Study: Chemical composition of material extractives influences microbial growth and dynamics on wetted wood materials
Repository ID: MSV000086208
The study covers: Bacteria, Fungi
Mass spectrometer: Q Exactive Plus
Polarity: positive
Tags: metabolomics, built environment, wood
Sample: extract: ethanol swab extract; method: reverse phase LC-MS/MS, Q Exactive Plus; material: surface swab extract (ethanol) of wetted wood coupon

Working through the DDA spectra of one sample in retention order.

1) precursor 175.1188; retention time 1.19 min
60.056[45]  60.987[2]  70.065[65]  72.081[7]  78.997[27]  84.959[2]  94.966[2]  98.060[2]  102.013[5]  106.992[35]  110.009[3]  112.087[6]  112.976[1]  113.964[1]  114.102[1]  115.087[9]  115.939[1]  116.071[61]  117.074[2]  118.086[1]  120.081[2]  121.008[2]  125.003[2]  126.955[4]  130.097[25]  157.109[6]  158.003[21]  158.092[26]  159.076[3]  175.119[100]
Level 3: C6H14N4O2 | [M+H]+ | Arginine or isomer | N=C(N)NCCCC(N)C(=O)O. Belongs to Carboxylic acids and derivatives.
Peaks:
- m/z 70.065 C4H8N+
- m/z 72.081 C4H10N+
- m/z 98.060 C5H8NO+ (loss of CH7N3O)
- m/z 112.087 C5H10N3+ (loss of CH5NO2)
- m/z 114.102 C5H12N3+ (loss of CH3NO2)
- m/z 115.087 C5H11N2O+ (loss of CH4N2O)
- m/z 116.071 C5H10NO2+ (loss of CH5N3)
- m/z 130.097 C5H12N3O+ (loss of CH3NO)
- m/z 157.109 C6H13N4O+ (loss of H2O)
- m/z 158.092 C6H12N3O2+ (loss of NH3)
- m/z 175.119 C6H15N4O2+ precursor

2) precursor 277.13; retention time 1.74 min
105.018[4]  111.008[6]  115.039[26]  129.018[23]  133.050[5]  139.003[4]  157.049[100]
[M+H]+ of Triethyl citrate (C12H20O7); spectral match. CCOC(=O)CC(O)(CC(=O)OCC)C(=O)OCC. Compound class: Organic acids and derivatives / Carboxylic acids and derivatives.
Peaks:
- m/z 105.018 C3H5O4+
- m/z 111.008 C5H3O3+
- m/z 115.039 C5H7O3+
- m/z 129.018 C5H5O4+
- m/z 133.050 C5H9O4+
- m/z 157.049 C7H9O4+

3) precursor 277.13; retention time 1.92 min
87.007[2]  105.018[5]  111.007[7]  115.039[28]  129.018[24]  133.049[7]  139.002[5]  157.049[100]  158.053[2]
C12H20O7, seen as [M+H]+. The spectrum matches Triethyl citrate, CCOC(=O)CC(O)(CC(=O)OCC)C(=O)OCC (MSI level 2). A positional isomer or stereoisomer could give the same spectrum. Belongs to Organic acids and derivatives / Carboxylic acids and derivatives.
Peaks:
- m/z 87.007 C3H3O3+
- m/z 105.018 C3H5O4+
- m/z 111.007 C5H3O3+
- m/z 115.039 C5H7O3+
- m/z 129.018 C5H5O4+
- m/z 133.049 C5H9O4+
- m/z 157.049 C7H9O4+

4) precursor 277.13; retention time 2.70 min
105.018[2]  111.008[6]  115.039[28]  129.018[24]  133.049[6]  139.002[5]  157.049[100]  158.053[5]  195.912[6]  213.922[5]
[M+H]+ of Triethyl citrate (C12H20O7); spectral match. CCOC(=O)CC(O)(CC(=O)OCC)C(=O)OCC. Belongs to Organic acids and derivatives / Carboxylic acids and derivatives.
Peaks:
- m/z 105.018 C3H5O4+
- m/z 111.008 C5H3O3+
- m/z 115.039 C5H7O3+
- m/z 129.018 C5H5O4+
- m/z 133.049 C5H9O4+
- m/z 157.049 C7H9O4+

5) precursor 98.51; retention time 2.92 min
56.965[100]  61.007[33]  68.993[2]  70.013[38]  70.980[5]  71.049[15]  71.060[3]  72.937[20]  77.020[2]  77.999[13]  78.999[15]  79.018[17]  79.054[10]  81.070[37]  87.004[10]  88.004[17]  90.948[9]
Not annotated.

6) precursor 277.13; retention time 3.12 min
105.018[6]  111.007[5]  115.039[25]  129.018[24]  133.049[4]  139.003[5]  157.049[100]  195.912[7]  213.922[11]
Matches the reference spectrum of Triethyl citrate. Formula C12H20O7, ion [M+H]+, structure CCOC(=O)CC(O)(CC(=O)OCC)C(=O)OCC. Compound class: Carboxylic acids and derivatives.
Peaks:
- m/z 105.018 C3H5O4+
- m/z 111.007 C5H3O3+
- m/z 115.039 C5H7O3+
- m/z 129.018 C5H5O4+
- m/z 133.049 C5H9O4+
- m/z 157.049 C7H9O4+

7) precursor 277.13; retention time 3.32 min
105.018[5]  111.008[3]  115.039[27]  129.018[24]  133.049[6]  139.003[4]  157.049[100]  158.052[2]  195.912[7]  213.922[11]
[M+H]+, C12H20O7, CCOC(=O)CC(O)(CC(=O)OCC)C(=O)OCC, Triethyl citrate [level 2]. Class: Carboxylic acids and derivatives.
Peaks:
- m/z 105.018 C3H5O4+
- m/z 111.008 C5H3O3+
- m/z 115.039 C5H7O3+
- m/z 129.018 C5H5O4+
- m/z 133.049 C5H9O4+
- m/z 157.049 C7H9O4+

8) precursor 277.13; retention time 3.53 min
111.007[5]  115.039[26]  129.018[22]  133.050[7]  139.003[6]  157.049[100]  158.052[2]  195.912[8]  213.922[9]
Triethyl citrate, C12H20O7, [M+H]+, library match (level 2). SMILES CCOC(=O)CC(O)(CC(=O)OCC)C(=O)OCC Regioisomers cannot be ruled out by MS2. Class: Organic acids and derivatives > Carboxylic acids and derivatives.
Peaks:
- m/z 111.007 C5H3O3+
- m/z 115.039 C5H7O3+
- m/z 129.018 C5H5O4+
- m/z 133.050 C5H9O4+
- m/z 157.049 C7H9O4+
